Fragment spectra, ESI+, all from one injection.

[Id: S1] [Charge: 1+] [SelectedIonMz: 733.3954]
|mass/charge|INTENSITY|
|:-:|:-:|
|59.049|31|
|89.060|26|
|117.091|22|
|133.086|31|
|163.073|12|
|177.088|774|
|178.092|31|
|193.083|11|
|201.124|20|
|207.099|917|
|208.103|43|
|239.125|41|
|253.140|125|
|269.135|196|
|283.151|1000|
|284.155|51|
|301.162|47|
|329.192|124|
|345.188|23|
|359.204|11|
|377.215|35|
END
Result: Not annotated. tR 718 s.

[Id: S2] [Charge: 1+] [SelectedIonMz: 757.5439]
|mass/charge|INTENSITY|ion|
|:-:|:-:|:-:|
|84.081|75||
|102.091|14||
|147.113|12||
|154.086|21||
|165.102|37|C9H13N2O+|
|166.086|17||
|183.113|50|C9H15N2O2+|
|201.123|1000|C9H17N2O3+|
|202.127|44||
|229.119|23|C10H17N2O4+|
|283.129|39|C13H19N2O5+|
|312.289|14|C19H38NO2+|
|319.234|143||
|347.228|303|C15H31N4O5+|
|348.232|22||
|361.243|34||
|397.306|20||
|401.239|302|C18H33N4O6+|
|402.243|28||
|411.322|224||
|412.325|29||
|439.353|103||
END
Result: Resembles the [M+H]+ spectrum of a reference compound (CCCCCCCCCCCCCC(=O)N(O)CCCCCNC(=O)CCC(=O)N(O)CCCCCNC(=O)CCC(=O)N(O)CCCCCN, m/z 729.5484); the precursor differs by +CO. (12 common, 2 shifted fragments) So [M+H]+ of C38H72N6O9. The scaffold is a hypothesis. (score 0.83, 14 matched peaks). tR 722 s.

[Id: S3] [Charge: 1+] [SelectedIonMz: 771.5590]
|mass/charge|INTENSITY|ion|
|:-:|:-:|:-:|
|84.081|78||
|102.092|14||
|154.086|21||
|161.129|60||
|165.102|28|C9H13N2O+|
|166.086|16||
|183.113|55|C9H15N2O2+|
|201.123|1000|C9H17N2O3+|
|202.127|49||
|243.134|42|C11H19N2O4+|
|283.129|39|C13H19N2O5+|
|319.234|114||
|347.229|13||
|361.244|319||
|362.247|26||
|381.312|14||
|401.240|292|C18H33N4O6+|
|402.243|25||
|411.322|274||
|412.324|22||
|443.251|16|C20H35N4O7+|
|453.369|79||
END
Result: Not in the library, but it fragments like a known compound (CCCCCCCCCCCCCC(=O)N(O)CCCCCNC(=O)CCC(=O)N(O)CCCCCNC(=O)CCC(=O)N(O)CCCCCN) offset by +42.0106 = +C2H2O. (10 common, 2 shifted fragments) Ion C39H75N6O9+, neutral C39H74N6O9. The scaffold is a hypothesis. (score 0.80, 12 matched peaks). tR 724 s.

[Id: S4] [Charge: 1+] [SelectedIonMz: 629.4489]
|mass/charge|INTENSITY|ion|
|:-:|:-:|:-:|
|84.081|50|C5H10N+|
|100.039|19||
|102.091|25||
|154.086|25||
|165.102|41|C9H13N2O+|
|183.113|36||
|201.123|1000|C9H17N2O3+|
|202.127|55||
|219.134|128|C9H19N2O4+|
|283.129|34||
|301.139|105|C13H21N2O6+|
|312.290|28||
|329.316|24||
|401.241|20||
|411.322|376|C23H43N2O4+|
|412.326|53||
|529.434|16||
END
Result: C32H61N4O8+; most likely C32H60N4O8 as [M+H]+. No structure assigned. Likely class: Fatty Acyls. Confidence 0.97. tR 735 s.
Ranked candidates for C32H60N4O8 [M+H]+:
  CC(C)CCCCCCCCCCC(=O)N(O)CCCCCNC(=O)CCC(=O)N(O)CCCCCNC(=O)CCC(=O)O, p=0.14
  CCCCCCCCCCCCCC(=O)N(O)CCCCCNC(=O)CCC(=O)N(O)CCCCCNC(=O)CCC(=O)O (in silico), p=0.05
  something else, p=0.81

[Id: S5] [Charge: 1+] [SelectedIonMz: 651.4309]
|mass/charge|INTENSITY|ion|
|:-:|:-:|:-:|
|70.916|10||
|84.081|10||
|104.920|9||
|138.184|18||
|192.996|15||
|215.813|12||
|223.106|18|C9H16N2NaO3+|
|229.265|11||
|231.273|9||
|252.131|13||
|323.203|16||
|351.298|88|C19H40N2NaO2+|
|423.221|118|C18H32N4NaO6+|
|424.229|39||
|451.315|268|C23H44N2NaO5+|
|452.316|36||
|495.495|13||
|551.414|408|C28H56N4NaO5+|
|552.416|50||
|589.805|15||
|633.847|12||
|651.430|1000|C32H60N4NaO8+ (precursor)|
END
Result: C32H60N4NaO8+; most likely C32H60N4O8 as [M+Na]+. No structure assigned. Confidence 0.98. tR 738 s.
Ranked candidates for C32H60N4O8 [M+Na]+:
  CC(C)CCCCCCCCCCC(=O)N(O)CCCCCNC(=O)CCC(=O)N(O)CCCCCNC(=O)CCC(=O)O, p=0.22
  CCCCCCCCCCCCCC(=O)N(O)CCCCCNC(=O)CCC(=O)N(O)CCCCCNC(=O)CCC(=O)O (in silico), p=0.05
  something else, p=0.73

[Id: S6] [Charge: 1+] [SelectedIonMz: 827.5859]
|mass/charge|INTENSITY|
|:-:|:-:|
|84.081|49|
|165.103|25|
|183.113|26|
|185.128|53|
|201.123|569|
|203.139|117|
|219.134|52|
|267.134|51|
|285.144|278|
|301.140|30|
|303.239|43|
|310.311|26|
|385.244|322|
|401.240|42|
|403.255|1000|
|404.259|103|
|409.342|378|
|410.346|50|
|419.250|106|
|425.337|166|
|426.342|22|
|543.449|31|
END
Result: No annotation. tR 739 s.

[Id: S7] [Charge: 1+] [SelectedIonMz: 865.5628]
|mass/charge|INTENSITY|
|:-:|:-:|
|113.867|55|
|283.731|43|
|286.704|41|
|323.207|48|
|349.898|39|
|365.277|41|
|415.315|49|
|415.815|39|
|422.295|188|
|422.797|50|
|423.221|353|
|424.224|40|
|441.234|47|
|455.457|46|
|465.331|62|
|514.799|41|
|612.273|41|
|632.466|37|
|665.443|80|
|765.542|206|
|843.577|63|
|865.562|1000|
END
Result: Unknown. tR 741 s.

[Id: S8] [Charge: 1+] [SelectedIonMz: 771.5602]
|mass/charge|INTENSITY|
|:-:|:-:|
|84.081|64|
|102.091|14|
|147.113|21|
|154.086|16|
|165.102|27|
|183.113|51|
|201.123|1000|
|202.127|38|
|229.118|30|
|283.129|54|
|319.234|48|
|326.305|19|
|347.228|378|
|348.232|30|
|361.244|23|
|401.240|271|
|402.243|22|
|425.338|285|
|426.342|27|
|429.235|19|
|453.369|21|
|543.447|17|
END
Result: Not annotated. tR 753 s.

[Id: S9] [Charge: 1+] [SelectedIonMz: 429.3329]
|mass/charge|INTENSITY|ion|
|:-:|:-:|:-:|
|84.081|1000|C5H10N+|
|85.084|22||
|100.039|76|C4H6NO2+|
|102.091|181|C5H12NO+|
|119.118|62|C5H15N2O+|
|137.107|13||
|138.091|23||
|154.086|96|C8H12NO2+|
|165.102|90|C9H13N2O+|
|168.102|21||
|172.097|15||
|183.113|53|C9H15N2O2+|
|184.097|25||
|201.123|910|C9H17N2O3+|
|202.127|45||
|219.134|920|C9H19N2O4+|
|220.138|48||
|312.289|22||
|329.316|39||
|411.322|88|C23H43N2O4+ (loss of H2O)|
|412.325|14||
|429.336|100|C23H45N2O5+ (precursor)|
END
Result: Formula only (level 4): C23H44N2O5, [M+H]+. tR 774 s.

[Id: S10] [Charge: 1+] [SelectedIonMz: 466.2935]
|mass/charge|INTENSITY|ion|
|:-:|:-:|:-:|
|62.060|104|C2H8NO+|
|155.010|65|C3H8O5P+|
|198.053|20||
|216.063|20||
|251.237|41|C17H31O+|
|294.279|67|C19H36NO+|
|325.273|1000|C20H37O3+|
|326.277|106||
|385.178|30||
|405.241|18||
END
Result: LPE 17:1, C22H44NO7P, [M+H]+; lysophosphatidylethanolamine by its class-specific fragments. tR 777 s.

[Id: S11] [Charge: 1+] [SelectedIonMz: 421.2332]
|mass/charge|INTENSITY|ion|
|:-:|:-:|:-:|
|146.982|153|C2H5NaO4P+|
|203.044|36|C6H13NaO4P+|
|221.055|56|C6H15NaO5P+|
|321.143|337|C12H27NaO6P+|
|321.287|11||
|322.147|22||
|376.259|16||
|421.233|1000|C18H39NaO7P+ (precursor)|
END
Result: C18H39NaO7P+; most likely C18H39O7P as [M+Na]+. No structure assigned. Confidence 0.99. tR 783 s.
Ranked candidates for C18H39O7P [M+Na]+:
  Tri(butoxyethyl)phosphate, CCCCOCCOP(=O)(OCCOCCCC)OCCOCCCC, p=0.10
  something else, p=0.90

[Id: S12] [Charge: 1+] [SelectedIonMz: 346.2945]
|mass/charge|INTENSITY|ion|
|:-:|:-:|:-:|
|60.045|474|C2H6NO+|
|69.070|62|C5H9+|
|81.070|197|C6H9+|
|83.085|73|C6H11+|
|91.054|77|C7H7+|
|93.070|64|C7H9+|
|95.085|115|C7H11+|
|109.101|62|C8H13+|
|121.101|104|C9H13+|
|135.117|116|C10H15+|
|211.206|253|C14H27O+|
|247.242|68|C18H31+ (loss of CH9NO4)|
|254.248|303|C16H32NO+ (loss of C3H8O3)|
|264.268|61|C18H34N+ (loss of CH6O4)|
|265.253|522|C18H33O+ (loss of CH7NO3)|
|282.279|1000|C18H36NO+ (loss of CH2O2 + H2O)|
|292.263|457|C19H34NO+ (loss of 3 H2O)|
|300.289|430|C18H38NO2+ (loss of CH2O2)|
|305.171|84||
|305.209|260||
|310.275|415|C19H36NO2+ (loss of 2 H2O)|
|328.285|405|C19H38NO3+ (loss of H2O)|
END
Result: C19H40NO4+; most likely C19H39NO4 as [M+H]+. No structure assigned. Confidence 0.93. tR 790 s.
Ranked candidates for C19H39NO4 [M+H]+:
  N-[(2S,3S,4R)-1,3,4-trihydroxyoctadecan-2-yl]formamide, CCCCCCCCCCCCCCC(O)C(O)C(CO)NC=O, p=0.10
  something else, p=0.90

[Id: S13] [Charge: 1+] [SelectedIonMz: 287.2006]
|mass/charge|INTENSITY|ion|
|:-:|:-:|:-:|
|121.101|39|C9H13+|
|133.101|25|C10H13+|
|145.101|25|C11H13+|
|147.080|30|C10H11O+|
|157.101|31|C12H13+|
|159.117|20|C12H15+|
|161.132|29|C12H17+|
|171.117|32|C13H15+|
|185.133|47|C14H17+|
|199.148|161|C15H19+ (loss of C4H8O2)|
|200.156|25|C15H20+•|
|201.164|35|C15H21+ (loss of C4H6O2)|
|213.164|52|C16H21+ (loss of C3H6O2)|
|217.122|26|C14H17O2+ (loss of C5H10)|
|227.180|25|C17H23+ (loss of C2H4O2)|
|231.138|35|C15H19O2+ (loss of C4H8)|
|231.211|37|C17H27+ (loss of C2O2)|
|241.195|98|C18H25+ (loss of CH2O2)|
|251.179|21|C19H23+ (loss of 2 H2O)|
|259.206|65|C18H27O+ (loss of CO)|
|269.190|87|C19H25O+ (loss of H2O)|
|287.200|1000|C19H27O2+ (precursor)|
END
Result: The ion is C19H27O2+. Confidence 0.99. tR 791 s.

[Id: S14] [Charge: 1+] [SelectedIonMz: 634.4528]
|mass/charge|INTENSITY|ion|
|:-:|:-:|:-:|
|57.070|47|C4H9+ from *CCCC|
|71.086|138|C5H11+ from *CCCCC|
|85.101|80|C6H13+ from *CCCCCC|
|87.044|219|C4H7O2+|
|89.060|1000|C4H9O2+ from *CCOCCO|
|121.065|119|C8H9O+|
|131.070|98|C6H11O3+|
|133.086|714|C6H13O3+ from *CCOCCOCCO|
|147.080|123|C10H11O+|
|149.096|40|C10H13O+|
|165.091|155|C10H13O2+|
|167.107|39||
|175.096|44|C8H15O4+|
|177.112|154|C8H17O4+ from *CCOCCOCCOCCO|
|191.107|56|C12H15O2+|
|209.117|79|C12H17O3+|
|221.139|43|C10H21O5+ from *CCOCCOCCOCCOCCO|
|247.206|258|C17H27O+ from *CCOc1ccc(CCCCCCCCC)cc1|
|273.221|49|C19H29O+|
|291.232|610|C19H31O2+ from *CCOCCOc1ccc(CCCCCCCCC)cc1|
|292.235|44||
|335.258|59|C21H35O3+ from *CCOCCOCCOc1ccc(CCCCCCCCC)cc1|
END
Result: Level 2: Nonoxynol-9 | C33H60O10 | [M+NH4]+ | CCCCCCCCCc1ccc(OCCOCCOCCOCCOCCOCCOCCOCCOCCO)cc1. tR 815 s.

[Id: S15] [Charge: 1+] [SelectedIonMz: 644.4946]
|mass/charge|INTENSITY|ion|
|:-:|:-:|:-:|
|87.044|77|C4H7O2+|
|89.060|1000|C4H9O2+|
|90.063|25||
|130.086|13||
|131.070|40||
|133.086|790|C6H13O3+|
|134.089|34||
|171.014|12||
|175.097|28||
|177.112|184|C8H17O4+|
|201.123|51||
|221.138|33||
|265.164|10||
|283.175|23||
|327.200|13||
|415.254|25||
|459.280|89|C20H43O11+|
END
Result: C32H70NO11+; most likely C32H66O11 as [M+NH4]+. No structure assigned. Confidence 0.90. tR 835 s.
Ranked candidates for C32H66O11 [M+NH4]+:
  CCCCCCCCCCCCOCCOCCOCCOCCOCCOCCOCCOCCOCCOCCO, p=0.37
  CC(C)CC(C)CC(CC(C)C)OCCOCCOCCOCCOCCOCCOCCOCCOCCOCCO, p=0.06
  CCCCCCCCCCC(C)OCCOCCOCCOCCOCCOCCOCCOCCOCCOCCO (in silico), p=0.04
  something else, p=0.53

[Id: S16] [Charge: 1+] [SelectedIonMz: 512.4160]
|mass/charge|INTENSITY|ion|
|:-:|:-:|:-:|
|72.875|12||
|72.877|12||
|87.044|13||
|89.060|1000|C4H9O2+|
|90.063|20||
|120.028|11||
|130.086|25||
|133.086|987|C6H13O3+|
|177.112|233|C8H17O4+|
|195.123|12||
|221.138|14||
|239.149|48|C10H23O6+|
|256.263|23||
|283.175|85|C12H27O7+|
|283.264|41||
|327.201|518|C14H31O8+|
|328.205|38||
|369.393|12||
|470.333|12||
|471.307|13||
|471.341|12||
|475.493|12||
END
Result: C26H58NO8+; most likely C26H54O8 as [M+NH4]+. No structure assigned. Confidence 0.95. tR 844 s.
Ranked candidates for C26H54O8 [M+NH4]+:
  Dodecylheptaglycol, CCCCCCCCCCCCOCCOCCOCCOCCOCCOCCOCCO, p=0.30
  CCCCCCCCCCC(C)OCCOCCOCCOCCOCCOCCOCCO (in silico), p=0.05
  something else, p=0.65

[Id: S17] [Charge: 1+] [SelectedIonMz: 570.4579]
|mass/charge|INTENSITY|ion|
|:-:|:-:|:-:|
|87.044|17||
|89.060|1000|C4H9O2+|
|90.063|16||
|113.869|12||
|115.087|43||
|130.086|17||
|131.070|14||
|133.086|921|C6H13O3+|
|134.090|19||
|151.097|10||
|161.864|12||
|175.097|19||
|177.112|231|C8H17O4+|
|221.138|40||
|239.148|19||
|281.800|12||
|283.175|45|C12H27O7+|
|324.963|10||
|327.201|81|C14H31O8+|
|361.427|14||
|371.227|287|C16H35O9+|
|372.232|17||
END
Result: C29H64NO9+; most likely C29H60O9 as [M+NH4]+. No structure assigned. Confidence 0.96. tR 892 s.
Ranked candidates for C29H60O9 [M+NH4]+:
  CCCCCCCCCCCC(C)OCCOCCOCCOCCOCCOCCOCCOCCO, p=0.26
  CCCCCCCCCCCCCOCCOCCOCCOCCOCCOCCOCCOCCO, p=0.14
  CCCCCCCCCCC(CC)OCCOCCOCCOCCOCCOCCOCCOCCO (in silico), p=0.04
  CCCCCCC(CCCCCC)OCCOCCOCCOCCOCCOCCOCCOCCO (in silico), p=0.03
  something else, p=0.53

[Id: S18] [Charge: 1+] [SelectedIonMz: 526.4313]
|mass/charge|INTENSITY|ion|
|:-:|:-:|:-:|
|87.044|15||
|89.060|1000||
|90.063|17||
|133.086|927||
|134.089|34||
|177.112|240||
|195.123|12||
|221.139|42||
|239.149|59|C10H23O6+|
|256.264|12||
|283.176|63|C12H27O7+|
|327.201|454|C14H31O8+|
|328.205|41||
END
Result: C27H60NO8+; most likely C27H56O8 as [M+NH4]+. No structure assigned. Likely class: Organooxygen compounds. Confidence 0.99. tR 895 s.
Ranked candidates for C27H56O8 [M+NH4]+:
  CCCCCCCCCCCCCOCCOCCOCCOCCOCCOCCOCCO, p=0.19
  CCCCCCCCCCCC(C)OCCOCCOCCOCCOCCOCCOCCO (in silico), p=0.10
  something else, p=0.71

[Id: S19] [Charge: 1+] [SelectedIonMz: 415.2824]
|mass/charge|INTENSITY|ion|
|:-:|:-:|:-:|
|89.060|37||
|119.085|30|C9H11+|
|133.086|29||
|415.281|1000|C24H40NaO4+ (precursor)|
END
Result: The ion is C24H40NaO4+. Confidence 0.99. tR 902 s.
Ranked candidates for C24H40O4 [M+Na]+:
  ChenoDeoxyCholic acid, CC(CCC(=O)O)C1CCC2C3C(O)CC4CC(O)CCC4(C)C3CCC12C, p=0.30
  something else, p=0.70

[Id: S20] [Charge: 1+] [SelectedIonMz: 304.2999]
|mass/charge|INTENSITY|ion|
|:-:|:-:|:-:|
|58.065|9|C3H8N+|
|91.054|67|C7H7+|
|212.237|66|C14H30N+ (loss of C7H8)|
|213.241|5||
|304.300|1000|C21H38N+ (precursor)|
END
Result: [M]+ of C21H38N: Benzododecinium, CCCCCCCCCCCC[N+](C)(C)Cc1ccccc1, or an isomer much like it. Confidence 0.94. tR 908 s.
Ranked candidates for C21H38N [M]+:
  Benzododecinium, CCCCCCCCCCCC[N+](C)(C)Cc1ccccc1, p=0.48
  something else, p=0.52

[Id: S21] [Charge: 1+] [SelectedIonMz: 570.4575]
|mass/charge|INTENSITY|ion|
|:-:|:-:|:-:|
|87.044|24||
|89.060|1000|C4H9O2+|
|90.063|15||
|131.070|20||
|133.086|859|C6H13O3+|
|134.089|20||
|177.112|211|C8H17O4+|
|195.123|20||
|221.138|43|C10H21O5+|
|239.148|23||
|283.175|61|C12H27O7+|
|327.201|53|C14H31O8+|
|371.227|278|C16H35O9+|
|372.231|25||
END
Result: C29H64NO9+; most likely C29H60O9 as [M+NH4]+. No structure assigned. Confidence 0.96. tR 912 s.
Ranked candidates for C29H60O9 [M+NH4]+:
  CCCCCCCCCCCC(C)OCCOCCOCCOCCOCCOCCOCCOCCO, p=0.26
  CCCCCCCCCCCCCOCCOCCOCCOCCOCCOCCOCCOCCO, p=0.14
  CCCCCCCCCCC(CC)OCCOCCOCCOCCOCCOCCOCCOCCO (in silico), p=0.04
  CCCCCCC(CCCCCC)OCCOCCOCCOCCOCCOCCOCCOCCO (in silico), p=0.03
  something else, p=0.53

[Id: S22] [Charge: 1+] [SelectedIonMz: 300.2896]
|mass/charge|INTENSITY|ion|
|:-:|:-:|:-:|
|57.070|14|C4H9+|
|62.060|1000|C2H8NO+|
|81.070|10|C6H9+|
|95.086|41|C7H11+|
|109.101|12|C8H13+|
|258.243|57||
|259.246|30||
|282.280|47|C18H36NO+ (loss of H2O)|
|283.263|234|C18H35O2+ (loss of NH3)|
|284.266|13||
|300.290|344|C18H38NO2+ (precursor)|
END
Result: Putatively Palmitoylethanolamide (C18H37NO2, [M+H]+): C(CCCCCCCCCCCCCC)C(=O)NCCO Chain isomers are possible. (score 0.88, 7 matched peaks). tR 914 s.

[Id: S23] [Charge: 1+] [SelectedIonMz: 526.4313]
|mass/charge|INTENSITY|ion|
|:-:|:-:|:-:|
|85.101|11||
|87.044|32||
|89.060|1000||
|90.063|28||
|133.086|969||
|134.089|24||
|177.112|224||
|195.123|25||
|221.138|52||
|239.149|82|C10H23O6+|
|283.175|89|C12H27O7+|
|327.201|509|C14H31O8+|
|328.204|51||
END
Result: C27H60NO8+; most likely C27H56O8 as [M+NH4]+. No structure assigned. Confidence 0.99. tR 916 s.
Ranked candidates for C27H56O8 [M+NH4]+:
  CCCCCCCCCCCCCOCCOCCOCCOCCOCCOCCOCCO, p=0.19
  CCCCCCCCCCCC(C)OCCOCCOCCOCCOCCOCCOCCO (in silico), p=0.10
  something else, p=0.71

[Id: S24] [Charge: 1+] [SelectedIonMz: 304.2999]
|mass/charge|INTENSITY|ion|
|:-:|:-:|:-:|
|58.065|11|C3H8N+|
|91.054|55|C7H7+|
|212.237|59|C14H30N+ (loss of C7H8)|
|304.300|1000|C21H38N+ (precursor)|
END
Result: [M]+ of C21H38N: Benzododecinium, CCCCCCCCCCCC[N+](C)(C)Cc1ccccc1, or an isomer much like it. Confidence 0.95. tR 929 s.
Ranked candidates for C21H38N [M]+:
  Benzododecinium, CCCCCCCCCCCC[N+](C)(C)Cc1ccccc1, p=0.48
  something else, p=0.52

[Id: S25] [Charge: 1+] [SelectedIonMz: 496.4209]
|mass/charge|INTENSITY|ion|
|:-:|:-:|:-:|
|68.022|16||
|89.060|1000||
|89.969|26||
|113.867|24||
|133.086|778||
|134.089|17||
|135.942|17||
|140.146|18||
|177.112|240||
|195.123|84|C8H19O5+|
|213.201|22||
|221.139|17||
|239.149|45|C10H23O6+|
|242.103|20||
|251.919|18||
|283.175|787|C12H27O7+|
|446.789|20||
|455.283|19||
|455.312|139||
|455.460|26||
|456.318|27||
|484.241|21||
END
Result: C26H58NO7+; most likely C26H54O7 as [M+NH4]+. No structure assigned. Confidence 0.91. tR 962 s.
Ranked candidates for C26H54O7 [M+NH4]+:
  3,6,9,12,15,18-Hexaoxadotriacontan-1-ol, CCCCCCCCCCCCCCOCCOCCOCCOCCOCCOCCO, p=0.30
  CCCCCCCCCCCCC(C)OCCOCCOCCOCCOCCOCCO (in silico), p=0.07
  something else, p=0.63

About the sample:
Species: Micromonospora chokoriensis
Acquired on: Q Exactive
Preparation in this study: Bligh and Dyer liquid-liquid extraction of agar-grown cultures; dried lower layer reconstituted in methanol; LC-MS/MS on Q Exactive.
Study design: Micromonospora chokoriensis strains were grown on A1 agar and extracted to look for desferrioxamine and ferrioxamine siderophores.
Extract: Bligh and Dyer extraction, lower layer, methanol reconstituted
Method: Q Exactive
Medium: A1 agar
Project: Micromonospora DesFerrioxamines
Accession: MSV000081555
